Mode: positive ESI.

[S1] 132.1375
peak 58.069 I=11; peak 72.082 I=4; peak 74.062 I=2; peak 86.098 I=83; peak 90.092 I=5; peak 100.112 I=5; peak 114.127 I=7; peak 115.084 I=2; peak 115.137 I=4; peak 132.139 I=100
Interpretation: Likely formula C7H17NO ([M+H]+, ion C7H18NO+). Estimated probability 0.92. RT = 490 s.
Peak assignments: m/z 86.098 C5H12N+ (C2H6O lost); m/z 90.092 C4H12NO+ (C3H6 lost); m/z 100.112 C6H14N+ (CH4O lost); m/z 114.127 C7H16N+ (H2O lost); m/z 132.139 C7H18NO+ precursor

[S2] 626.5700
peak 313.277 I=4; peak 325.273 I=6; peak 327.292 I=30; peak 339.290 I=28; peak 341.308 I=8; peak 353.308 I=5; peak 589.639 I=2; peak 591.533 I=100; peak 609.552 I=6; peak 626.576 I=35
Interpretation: DG 17:0_18:1, C38H72O5, [M+NH4]+; diacylglycerol by its class-specific fragments. Double-bond positions are not determined. RT = 493 s.
Peak assignments: m/z 325.273 C20H37O3+; m/z 327.292 C20H39O3+; m/z 339.290 C21H39O3+; m/z 341.308 C21H41O3+; m/z 353.308 C22H41O3+; m/z 591.533 C38H71O4+ (H2O + NH3 lost); m/z 626.576 C38H76NO5+ precursor

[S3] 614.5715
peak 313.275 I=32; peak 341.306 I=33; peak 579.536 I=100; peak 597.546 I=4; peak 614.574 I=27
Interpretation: Tentative composition C37H76NO5+. RT = 503 s.
Peak assignments: m/z 313.275 C19H37O3+; m/z 341.306 C21H41O3+; m/z 579.536 C37H71O4+ (H2O + NH3 lost); m/z 597.546 C37H73O5+ (NH3 lost); m/z 614.574 C37H76NO5+ precursor

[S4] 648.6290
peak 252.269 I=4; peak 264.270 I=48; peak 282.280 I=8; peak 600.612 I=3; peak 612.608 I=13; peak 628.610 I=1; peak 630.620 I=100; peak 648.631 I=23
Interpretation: Level 3: Cer 18:1;O2/24:1 | C42H81NO3 | [M+H]+. RT = 505 s.
Peak assignments: m/z 252.269 C17H34N+; m/z 264.270 C18H34N+; m/z 282.280 C18H36NO+; m/z 612.608 C42H78NO+ (2 H2O lost); m/z 630.620 C42H80NO2+ (H2O lost); m/z 648.631 C42H82NO3+ precursor

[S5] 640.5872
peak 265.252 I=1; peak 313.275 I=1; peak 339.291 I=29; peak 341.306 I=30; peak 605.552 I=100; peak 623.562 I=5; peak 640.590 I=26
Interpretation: Head-group and chain ions give diacylglycerol: DG 18:0_18:1, C39H74O5, [M+NH4]+. Chain lengths come from the fragments; sn-positions and double-bond positions are open. RT = 508 s.
Peak assignments: m/z 339.291 C21H39O3+; m/z 341.306 C21H41O3+; m/z 605.552 C39H73O4+ (H2O + NH3 lost); m/z 623.562 C39H75O5+ (NH3 lost); m/z 640.590 C39H78NO5+ precursor

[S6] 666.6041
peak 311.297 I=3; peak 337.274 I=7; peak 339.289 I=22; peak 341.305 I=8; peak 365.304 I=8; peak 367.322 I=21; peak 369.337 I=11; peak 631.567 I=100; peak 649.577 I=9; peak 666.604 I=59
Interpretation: DG 38:2, C41H76O5, [M+NH4]+; diacylglycerol by its class-specific fragments. RT = 511 s.
Peak assignments: m/z 337.274 C21H37O3+; m/z 339.289 C21H39O3+; m/z 341.305 C21H41O3+; m/z 365.304 C23H41O3+; m/z 367.322 C23H43O3+; m/z 369.337 C23H45O3+; m/z 631.567 C41H75O4+ (H2O + NH3 lost); m/z 649.577 C41H77O5+ (NH3 lost); m/z 666.604 C41H80NO5+ precursor

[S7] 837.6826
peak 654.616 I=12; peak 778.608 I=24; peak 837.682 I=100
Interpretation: Lipid SM 42:1;O2 (C47H95N2O6P, [M+Na]+); chains and positions are not fixed. Estimated probability 0.94. RT = 512 s.
Peak assignments: m/z 778.608 C44H86NNaO6P+ (C3H9N lost); m/z 837.682 C47H95N2NaO6P+ precursor

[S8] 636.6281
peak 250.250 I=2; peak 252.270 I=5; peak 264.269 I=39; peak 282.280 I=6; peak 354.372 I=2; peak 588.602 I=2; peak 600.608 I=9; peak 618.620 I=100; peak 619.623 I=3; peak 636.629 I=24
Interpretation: [M+H]+ of Cer 18:1;O2/23:0, C41H81NO3 (rule-based lipid annotation). Double-bond positions are not determined. RT = 516 s.
Peak assignments: m/z 252.270 C17H34N+; m/z 264.269 C18H34N+; m/z 282.280 C18H36NO+; m/z 600.608 C41H78NO+ (2 H2O lost); m/z 618.620 C41H80NO2+ (H2O lost); m/z 636.629 C41H82NO3+ precursor

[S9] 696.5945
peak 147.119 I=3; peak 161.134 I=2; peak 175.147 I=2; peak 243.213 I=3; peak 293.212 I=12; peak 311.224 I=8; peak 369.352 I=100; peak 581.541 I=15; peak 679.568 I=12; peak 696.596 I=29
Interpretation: Likely formula C45H74O4 ([M+NH4]+, ion C45H78NO4+). Likely class: Steroids and steroid derivatives. Estimated probability 0.99. RT = 523 s.
Peak assignments: m/z 293.212 C18H29O3+; m/z 311.224 C18H31O4+; m/z 369.352 C27H45+; m/z 679.568 C45H75O4+ (NH3 lost); m/z 696.596 C45H78NO4+ precursor

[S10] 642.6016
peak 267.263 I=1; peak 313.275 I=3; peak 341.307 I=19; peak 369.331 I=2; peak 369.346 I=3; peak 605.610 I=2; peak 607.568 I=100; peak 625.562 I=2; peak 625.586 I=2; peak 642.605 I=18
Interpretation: Tentative composition C39H80NO5+. RT = 531 s.
Peak assignments: m/z 341.307 C21H41O3+; m/z 607.568 C39H75O4+ (H2O + NH3 lost); m/z 642.605 C39H80NO5+ precursor

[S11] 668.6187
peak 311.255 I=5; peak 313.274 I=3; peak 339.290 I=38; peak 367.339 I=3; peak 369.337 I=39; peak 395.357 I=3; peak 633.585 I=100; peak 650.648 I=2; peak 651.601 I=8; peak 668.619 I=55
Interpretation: Fragments are those of a diacylglycerol. Mass fits DG 18:1_20:0, C41H78O5, as [M+NH4]+. Chain lengths come from the fragments; sn-positions and double-bond positions are open. RT = 533 s.
Peak assignments: m/z 339.290 C21H39O3+; m/z 369.337 C23H45O3+; m/z 633.585 C41H77O4+ (H2O + NH3 lost); m/z 668.619 C41H82NO5+ precursor

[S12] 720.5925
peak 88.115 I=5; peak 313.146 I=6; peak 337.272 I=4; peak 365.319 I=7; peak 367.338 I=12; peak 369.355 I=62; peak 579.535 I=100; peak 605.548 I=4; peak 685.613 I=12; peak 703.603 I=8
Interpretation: Unknown. RT = 534 s

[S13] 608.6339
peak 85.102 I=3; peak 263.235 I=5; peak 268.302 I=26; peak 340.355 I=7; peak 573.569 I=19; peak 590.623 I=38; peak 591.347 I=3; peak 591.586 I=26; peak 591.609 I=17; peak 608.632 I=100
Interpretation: Composition C40H82NO2+; not identified further. Estimated probability 0.99. RT = 536 s.
Peak assignments: m/z 85.102 C6H13+; m/z 268.302 C18H38N+; m/z 590.623 C40H80NO+ (H2O lost); m/z 591.609 C40H79O2+ (NH3 lost); m/z 608.632 C40H82NO2+ precursor

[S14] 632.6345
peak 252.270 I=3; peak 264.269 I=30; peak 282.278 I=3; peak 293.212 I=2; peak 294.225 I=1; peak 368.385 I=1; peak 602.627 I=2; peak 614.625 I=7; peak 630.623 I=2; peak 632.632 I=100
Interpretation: Composition C42H82NO2+; not identified further. Likely class: Sphingolipids. Estimated probability 1.00. RT = 536 s.
Peak assignments: m/z 252.270 C17H34N+; m/z 264.269 C18H34N+; m/z 602.627 C41H80NO+ (CH2O lost); m/z 614.625 C42H80NO+ (H2O lost); m/z 632.632 C42H82NO2+ precursor

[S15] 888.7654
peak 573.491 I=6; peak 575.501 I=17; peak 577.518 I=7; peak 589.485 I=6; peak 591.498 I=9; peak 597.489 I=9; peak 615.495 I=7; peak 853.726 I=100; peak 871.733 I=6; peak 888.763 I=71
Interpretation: Likely formula C55H98O7 ([M+NH4]+, ion C55H102NO7+). Estimated probability 0.99. RT = 545 s.
Peak assignments: m/z 573.491 C37H65O4+; m/z 577.518 C37H69O4+; m/z 589.485 C37H65O5+; m/z 591.498 C37H67O5+; m/z 853.726 C55H97O6+ (H2O + NH3 lost); m/z 888.763 C55H102NO7+ precursor

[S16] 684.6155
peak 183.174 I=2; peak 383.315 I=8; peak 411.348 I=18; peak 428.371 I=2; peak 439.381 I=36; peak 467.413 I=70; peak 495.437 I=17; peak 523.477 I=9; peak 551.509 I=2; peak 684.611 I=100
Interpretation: Level 3: TG 38:0 | C41H78O6 | [M+NH4]+. Sum composition; the individual chains are not resolved. RT = 546 s.
Peak assignments: m/z 383.315 C23H43O4+; m/z 411.348 C25H47O4+; m/z 439.381 C27H51O4+; m/z 467.413 C29H55O4+; m/z 523.477 C33H63O4+; m/z 684.611 C41H82NO6+ precursor

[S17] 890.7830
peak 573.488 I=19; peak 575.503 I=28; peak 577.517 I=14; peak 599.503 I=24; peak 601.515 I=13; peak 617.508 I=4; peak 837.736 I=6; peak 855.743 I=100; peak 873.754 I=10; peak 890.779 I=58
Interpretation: Likely formula C55H100O7 ([M+NH4]+, ion C55H104NO7+). Likely class: Glycerolipids. Estimated probability 0.99. RT = 552 s.
Peak assignments: m/z 573.488 C37H65O4+; m/z 575.503 C37H67O4+; m/z 837.736 C55H97O5+ (2 H2O + NH3 lost); m/z 855.743 C55H99O6+ (H2O + NH3 lost); m/z 873.754 C55H101O7+ (NH3 lost); m/z 890.779 C55H104NO7+ precursor

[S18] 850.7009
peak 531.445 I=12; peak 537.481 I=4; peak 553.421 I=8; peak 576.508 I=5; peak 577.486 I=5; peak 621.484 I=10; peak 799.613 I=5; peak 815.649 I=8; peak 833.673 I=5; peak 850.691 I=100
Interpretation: Unknown. RT = 562 s

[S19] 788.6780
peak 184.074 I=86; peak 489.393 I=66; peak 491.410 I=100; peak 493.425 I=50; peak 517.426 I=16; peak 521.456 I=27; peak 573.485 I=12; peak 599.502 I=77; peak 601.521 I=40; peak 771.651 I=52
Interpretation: [M+NH4]+ of TG 46:4, C49H86O6 (rule-based lipid annotation). RT = 565 s.
Peak assignments: m/z 489.393 C31H53O4+; m/z 491.410 C31H55O4+; m/z 493.425 C31H57O4+; m/z 517.426 C33H57O4+; m/z 521.456 C33H61O4+; m/z 599.502 C39H67O4+; m/z 601.521 C39H69O4+; m/z 771.651 C49H87O6+ (NH3 lost)

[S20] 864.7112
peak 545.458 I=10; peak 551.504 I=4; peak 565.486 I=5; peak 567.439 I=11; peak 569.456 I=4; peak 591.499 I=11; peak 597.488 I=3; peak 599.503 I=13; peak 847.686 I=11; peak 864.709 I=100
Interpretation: [M+NH4]+ of TG 52:8, C55H90O6 (rule-based lipid annotation). RT = 567 s.
Peak assignments: m/z 545.458 C35H61O4+; m/z 551.504 C35H67O4+; m/z 565.486 C35H65O5+; m/z 567.439 C37H59O4+; m/z 569.456 C37H61O4+; m/z 591.499 C37H67O5+; m/z 597.488 C39H65O4+; m/z 599.503 C39H67O4+; m/z 847.686 C55H91O6+ (NH3 lost); m/z 864.709 C55H94NO6+ precursor

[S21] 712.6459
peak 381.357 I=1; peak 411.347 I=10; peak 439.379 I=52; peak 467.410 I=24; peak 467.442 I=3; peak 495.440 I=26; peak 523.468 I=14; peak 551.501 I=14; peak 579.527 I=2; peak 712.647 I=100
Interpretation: [M+NH4]+ of TG 40:0, C43H82O6 (rule-based lipid annotation). Sum composition; the individual chains are not resolved. RT = 569 s.
Peak assignments: m/z 411.347 C25H47O4+; m/z 439.379 C27H51O4+; m/z 467.410 C29H55O4+; m/z 495.440 C31H59O4+; m/z 712.647 C43H86NO6+ precursor

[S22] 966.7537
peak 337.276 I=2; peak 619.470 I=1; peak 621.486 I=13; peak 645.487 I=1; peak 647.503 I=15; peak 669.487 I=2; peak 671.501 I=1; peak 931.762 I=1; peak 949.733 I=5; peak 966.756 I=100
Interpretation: triacylglycerol; TG 60:13; C63H96O6; [M+NH4]+. RT = 574 s.
Peak assignments: m/z 337.276 C21H37O3+; m/z 621.486 C41H65O4+; m/z 645.487 C43H65O4+; m/z 647.503 C43H67O4+; m/z 669.487 C45H65O4+; m/z 949.733 C63H97O6+ (NH3 lost); m/z 966.756 C63H100NO6+ precursor

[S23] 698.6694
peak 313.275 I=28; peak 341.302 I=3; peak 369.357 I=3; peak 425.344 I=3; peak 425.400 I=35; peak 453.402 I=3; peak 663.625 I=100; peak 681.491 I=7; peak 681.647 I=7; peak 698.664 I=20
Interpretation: Lipid: DG 16:0_24:0 (C43H84O5, [M+NH4]+). RT = 574 s.
Peak assignments: m/z 313.275 C19H37O3+; m/z 425.400 C27H53O3+; m/z 698.664 C43H88NO5+ precursor

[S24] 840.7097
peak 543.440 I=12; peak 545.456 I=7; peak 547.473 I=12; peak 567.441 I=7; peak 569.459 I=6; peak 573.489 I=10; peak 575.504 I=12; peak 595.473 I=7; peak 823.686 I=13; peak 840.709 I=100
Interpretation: Lipid: TG 50:6 (C53H90O6, [M+NH4]+). Sum composition; the individual chains are not resolved. RT = 574 s.
Peak assignments: m/z 543.440 C35H59O4+; m/z 545.456 C35H61O4+; m/z 547.473 C35H63O4+; m/z 567.441 C37H59O4+; m/z 569.459 C37H61O4+; m/z 573.489 C37H65O4+; m/z 575.504 C37H67O4+; m/z 595.473 C39H63O4+; m/z 823.686 C53H91O6+ (NH3 lost); m/z 840.709 C53H94NO6+ precursor

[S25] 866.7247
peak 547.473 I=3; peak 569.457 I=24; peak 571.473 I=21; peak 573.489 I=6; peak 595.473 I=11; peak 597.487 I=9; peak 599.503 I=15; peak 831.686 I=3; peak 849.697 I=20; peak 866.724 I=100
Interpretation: Level 3: TG 52:7 | C55H92O6 | [M+NH4]+. RT = 575 s.
Peak assignments: m/z 547.473 C35H63O4+; m/z 569.457 C37H61O4+; m/z 571.473 C37H63O4+; m/z 573.489 C37H65O4+; m/z 595.473 C39H63O4+; m/z 597.487 C39H65O4+; m/z 599.503 C39H67O4+; m/z 831.686 C55H91O5+ (H2O + NH3 lost); m/z 849.697 C55H93O6+ (NH3 lost); m/z 866.724 C55H96NO6+ precursor

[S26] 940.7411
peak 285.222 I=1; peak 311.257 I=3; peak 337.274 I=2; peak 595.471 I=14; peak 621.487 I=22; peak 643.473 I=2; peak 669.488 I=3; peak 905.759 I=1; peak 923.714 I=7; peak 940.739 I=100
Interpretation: Level 3: TG 58:12 | C61H94O6 | [M+NH4]+. Sum composition; the individual chains are not resolved. RT = 576 s.
Peak assignments: m/z 285.222 C20H29O+; m/z 337.274 C21H37O3+; m/z 595.471 C39H63O4+; m/z 621.487 C41H65O4+; m/z 643.473 C43H63O4+; m/z 669.488 C45H65O4+; m/z 923.714 C61H95O6+ (NH3 lost); m/z 940.739 C61H98NO6+ precursor

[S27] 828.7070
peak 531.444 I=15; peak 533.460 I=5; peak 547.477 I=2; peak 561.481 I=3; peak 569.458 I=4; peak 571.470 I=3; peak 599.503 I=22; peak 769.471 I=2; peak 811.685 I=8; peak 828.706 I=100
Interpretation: [M+NH4]+ of TG 49:5, C52H90O6 (rule-based lipid annotation). RT = 577 s.
Peak assignments: m/z 531.444 C34H59O4+; m/z 533.460 C34H61O4+; m/z 547.477 C35H63O4+; m/z 569.458 C37H61O4+; m/z 571.470 C37H63O4+; m/z 599.503 C39H67O4+; m/z 811.685 C52H91O6+ (NH3 lost); m/z 828.706 C52H94NO6+ precursor

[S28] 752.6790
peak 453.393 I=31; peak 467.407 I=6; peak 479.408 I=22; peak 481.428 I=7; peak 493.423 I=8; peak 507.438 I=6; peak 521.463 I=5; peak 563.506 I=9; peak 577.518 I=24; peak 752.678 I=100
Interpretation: [M+NH4]+ of TG 43:1, C46H86O6 (rule-based lipid annotation). Sum composition; the individual chains are not resolved. RT = 579 s.
Peak assignments: m/z 453.393 C28H53O4+; m/z 481.428 C30H57O4+; m/z 563.506 C36H67O4+; m/z 577.518 C37H69O4+; m/z 752.678 C46H90NO6+ precursor

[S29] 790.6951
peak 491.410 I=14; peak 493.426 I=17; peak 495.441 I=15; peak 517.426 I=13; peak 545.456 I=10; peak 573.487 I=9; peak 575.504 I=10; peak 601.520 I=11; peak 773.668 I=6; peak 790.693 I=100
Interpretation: Lipid: TG 46:3 (C49H88O6, [M+NH4]+). Sum composition; the individual chains are not resolved. RT = 579 s.
Peak assignments: m/z 491.410 C31H55O4+; m/z 493.426 C31H57O4+; m/z 495.441 C31H59O4+; m/z 517.426 C33H57O4+; m/z 545.456 C35H61O4+; m/z 573.487 C37H65O4+; m/z 575.504 C37H67O4+; m/z 601.520 C39H69O4+; m/z 773.668 C49H89O6+ (NH3 lost); m/z 790.693 C49H92NO6+ precursor

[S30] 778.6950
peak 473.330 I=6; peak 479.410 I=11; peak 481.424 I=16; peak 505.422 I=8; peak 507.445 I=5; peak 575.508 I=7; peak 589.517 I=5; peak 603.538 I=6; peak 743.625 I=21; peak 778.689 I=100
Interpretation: triacylglycerol; TG 45:2; C48H88O6; [M+NH4]+. Only the total of carbons and double bonds is known. RT = 582 s.
Peak assignments: m/z 479.410 C30H55O4+; m/z 481.424 C30H57O4+; m/z 507.445 C32H59O4+; m/z 575.508 C37H67O4+; m/z 603.538 C39H71O4+; m/z 778.689 C48H92NO6+ precursor

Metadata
Organism: Mus musculus
Study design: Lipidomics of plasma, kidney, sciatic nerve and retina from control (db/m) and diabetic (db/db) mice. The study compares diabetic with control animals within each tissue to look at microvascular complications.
Sample: material: plasma; genotype: db/db; enos background: +/+; health: diabetic
Project: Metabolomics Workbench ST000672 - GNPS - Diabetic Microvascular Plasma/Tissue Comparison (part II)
